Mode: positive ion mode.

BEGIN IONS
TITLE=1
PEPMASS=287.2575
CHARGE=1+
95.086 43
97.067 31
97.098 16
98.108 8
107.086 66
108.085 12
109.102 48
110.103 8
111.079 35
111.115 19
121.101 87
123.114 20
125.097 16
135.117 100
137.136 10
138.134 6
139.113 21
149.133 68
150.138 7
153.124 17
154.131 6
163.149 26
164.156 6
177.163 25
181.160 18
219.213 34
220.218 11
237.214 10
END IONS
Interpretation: C17H35O3+; most likely C17H34O3 as [M+H]+. No structure assigned. Class: Fatty Acyls. (p = 0.92). Observed at 6.8 min.
Peak formulas, by exact mass: m/z 95.086 C7H11+; m/z 107.086 C8H11+; m/z 109.102 C8H13+; m/z 111.079 C7H11O+; m/z 111.115 C8H15+; m/z 121.101 C9H13+; m/z 125.097 C8H13O+; m/z 135.117 C10H15+; m/z 139.113 C9H15O+; m/z 149.133 C11H17+; m/z 219.213 C16H27+ loss of CH8O3

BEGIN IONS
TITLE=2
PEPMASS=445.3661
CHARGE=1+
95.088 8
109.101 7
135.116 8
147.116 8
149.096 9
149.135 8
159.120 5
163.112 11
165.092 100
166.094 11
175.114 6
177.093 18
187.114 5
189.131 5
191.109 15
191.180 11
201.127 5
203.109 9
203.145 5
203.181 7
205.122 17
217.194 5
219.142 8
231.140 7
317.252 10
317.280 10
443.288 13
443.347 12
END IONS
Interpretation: Composition C29H49O3+; not identified further. Class: Prenol lipids. (p = 1.00). Observed at 7.6 min.
Peak formulas, by exact mass: m/z 109.101 C8H13+; m/z 135.116 C10H15+; m/z 147.116 C11H15+; m/z 149.096 C10H13O+; m/z 163.112 C11H15O+; m/z 165.092 C10H13O2+; m/z 191.109 C12H15O2+; m/z 191.180 C14H23+; m/z 201.127 C14H17O+; m/z 203.145 C14H19O+; m/z 203.181 C15H23+; m/z 205.122 C13H17O2+; m/z 217.194 C16H25+; m/z 231.140 C15H19O2+

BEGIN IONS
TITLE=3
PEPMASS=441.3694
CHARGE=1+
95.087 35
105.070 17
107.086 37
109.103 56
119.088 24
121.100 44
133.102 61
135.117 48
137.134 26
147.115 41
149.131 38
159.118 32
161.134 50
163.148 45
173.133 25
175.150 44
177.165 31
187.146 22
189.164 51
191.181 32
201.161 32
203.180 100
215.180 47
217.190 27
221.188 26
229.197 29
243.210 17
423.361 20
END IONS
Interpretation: Composition C30H49O2+; not identified further. Class: Prenol lipids. (p = 1.00). Observed at 7.8 min.
Peak formulas, by exact mass: m/z 95.087 C7H11+; m/z 105.070 C8H9+; m/z 107.086 C8H11+; m/z 109.103 C8H13+; m/z 121.100 C9H13+; m/z 133.102 C10H13+; m/z 135.117 C10H15+; m/z 137.134 C10H17+; m/z 147.115 C11H15+; m/z 149.131 C11H17+; m/z 159.118 C12H15+; m/z 161.134 C12H17+; m/z 163.148 C12H19+; m/z 173.133 C13H17+; m/z 175.150 C13H19+; m/z 177.165 C13H21+; m/z 187.146 C14H19+; m/z 189.164 C14H21+; m/z 191.181 C14H23+; m/z 203.180 C15H23+; m/z 215.180 C16H23+; m/z 221.188 C15H25O+; m/z 229.197 C17H25+; m/z 243.210 C18H27+; m/z 423.361 C30H47O+ loss of H2O

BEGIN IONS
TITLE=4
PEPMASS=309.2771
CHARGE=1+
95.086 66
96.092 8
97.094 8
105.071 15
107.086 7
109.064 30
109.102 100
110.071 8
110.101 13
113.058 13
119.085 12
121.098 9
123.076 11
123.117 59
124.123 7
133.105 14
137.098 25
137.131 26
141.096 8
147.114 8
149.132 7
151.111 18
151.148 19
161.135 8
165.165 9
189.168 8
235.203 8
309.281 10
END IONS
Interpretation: Composition C20H37O2+; not identified further. (p = 0.97). Observed at 7.8 min.
Peak formulas, by exact mass: m/z 95.086 C7H11+; m/z 105.071 C8H9+; m/z 107.086 C8H11+; m/z 109.064 C7H9O+; m/z 109.102 C8H13+; m/z 113.058 C6H9O2+; m/z 119.085 C9H11+; m/z 123.117 C9H15+; m/z 137.131 C10H17+; m/z 149.132 C11H17+; m/z 151.111 C10H15O+; m/z 151.148 C11H19+; m/z 165.165 C12H21+; m/z 235.203 C16H27O+ loss of C4H10O; m/z 309.281 precursor

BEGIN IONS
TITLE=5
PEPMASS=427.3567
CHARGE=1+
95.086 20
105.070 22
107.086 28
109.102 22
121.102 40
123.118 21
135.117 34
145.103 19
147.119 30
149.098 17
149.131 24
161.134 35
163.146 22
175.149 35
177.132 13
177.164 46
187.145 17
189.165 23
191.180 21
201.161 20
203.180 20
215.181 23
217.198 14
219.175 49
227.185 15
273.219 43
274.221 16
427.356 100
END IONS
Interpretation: Composition C29H47O2+; not identified further. Class: Prenol lipids. (p = 1.00). Observed at 8.0 min.
Peak formulas, by exact mass: m/z 95.086 C7H11+; m/z 105.070 C8H9+; m/z 107.086 C8H11+; m/z 109.102 C8H13+; m/z 121.102 C9H13+; m/z 123.118 C9H15+; m/z 135.117 C10H15+; m/z 145.103 C11H13+; m/z 149.131 C11H17+; m/z 161.134 C12H17+; m/z 163.146 C12H19+; m/z 175.149 C13H19+; m/z 177.164 C13H21+; m/z 189.165 C14H21+; m/z 191.180 C14H23+; m/z 201.161 C15H21+; m/z 203.180 C15H23+; m/z 215.181 C16H23+; m/z 219.175 C15H23O+; m/z 273.219 C19H29O+; m/z 427.356 precursor

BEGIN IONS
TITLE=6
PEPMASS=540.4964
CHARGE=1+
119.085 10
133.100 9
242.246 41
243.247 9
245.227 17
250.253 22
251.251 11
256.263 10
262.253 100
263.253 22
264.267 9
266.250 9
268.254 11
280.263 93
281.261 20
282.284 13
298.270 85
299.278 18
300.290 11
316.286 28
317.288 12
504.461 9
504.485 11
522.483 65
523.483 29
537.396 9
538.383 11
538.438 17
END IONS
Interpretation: Composition C33H66NO4+; not identified further. (p = 0.95). Observed at 8.6 min.
Peak formulas, by exact mass: m/z 119.085 C9H11+; m/z 133.100 C10H13+; m/z 242.246 C15H32NO+; m/z 245.227 C18H29+; m/z 250.253 C17H32N+; m/z 256.263 C16H34NO+; m/z 262.253 C18H32N+; m/z 264.267 C18H34N+; m/z 266.250 C17H32NO+; m/z 280.263 C18H34NO+; m/z 300.290 C18H38NO2+; m/z 316.286 C18H38NO3+; m/z 522.483 C33H64NO3+ loss of H2O

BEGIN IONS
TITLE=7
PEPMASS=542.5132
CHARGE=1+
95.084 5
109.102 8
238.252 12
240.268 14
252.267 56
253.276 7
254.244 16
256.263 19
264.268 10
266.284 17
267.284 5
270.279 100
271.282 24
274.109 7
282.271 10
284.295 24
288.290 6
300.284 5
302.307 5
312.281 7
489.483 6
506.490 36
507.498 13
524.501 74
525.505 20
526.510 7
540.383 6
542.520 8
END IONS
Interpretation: C33H68NO4+; most likely C33H67NO4 as [M+H]+. No structure assigned. Class: Sphingolipids. (p = 0.97). Observed at 8.7 min.
Peak formulas, by exact mass: m/z 95.084 C7H11+; m/z 109.102 C8H13+; m/z 238.252 C16H32N+; m/z 240.268 C16H34N+; m/z 252.267 C17H34N+; m/z 256.263 C16H34NO+; m/z 264.268 C18H34N+; m/z 266.284 C18H36N+; m/z 270.279 C17H36NO+; m/z 284.295 C18H38NO+; m/z 288.290 C17H38NO2+; m/z 302.307 C18H40NO2+; m/z 506.490 C33H64NO2+ loss of 2 H2O; m/z 524.501 C33H66NO3+ loss of H2O; m/z 542.520 precursor

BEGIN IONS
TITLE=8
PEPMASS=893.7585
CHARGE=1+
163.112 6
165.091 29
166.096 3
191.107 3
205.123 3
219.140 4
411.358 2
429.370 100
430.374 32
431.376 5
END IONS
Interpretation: Composition C58H101O6+; not identified further. (p = 0.97). Observed at 8.9 min.
Peak formulas, by exact mass: m/z 163.112 C11H15O+; m/z 165.091 C10H13O2+; m/z 429.370 C29H49O2+

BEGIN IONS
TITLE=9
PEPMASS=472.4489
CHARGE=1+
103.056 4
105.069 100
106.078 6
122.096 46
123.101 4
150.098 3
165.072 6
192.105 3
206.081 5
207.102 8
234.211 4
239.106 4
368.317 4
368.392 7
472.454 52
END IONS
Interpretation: C32H58NO+; most likely C32H57NO as [M+H]+. No structure assigned. Class: Fatty Acyls. (p = 0.97). Observed at 9.8 min.
Peak formulas, by exact mass: m/z 105.069 C8H9+; m/z 122.096 C8H12N+; m/z 368.392 C24H50NO+; m/z 472.454 precursor
Chance of each structure for C32H57NO [M+H]+: 0.50 N-(2-phenylethyl) tetracosanamide, CCCCCCCCCCCCCCCCCCCCCCCC(=O)NCCc1ccccc1; 0.50 something else

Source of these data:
Source given for the study: animalia
Acquired on: maXis
Preparation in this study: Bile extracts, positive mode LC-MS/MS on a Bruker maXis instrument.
Sample metadata: material: feces; method: positive mode LC-MS/MS, maXis
Title: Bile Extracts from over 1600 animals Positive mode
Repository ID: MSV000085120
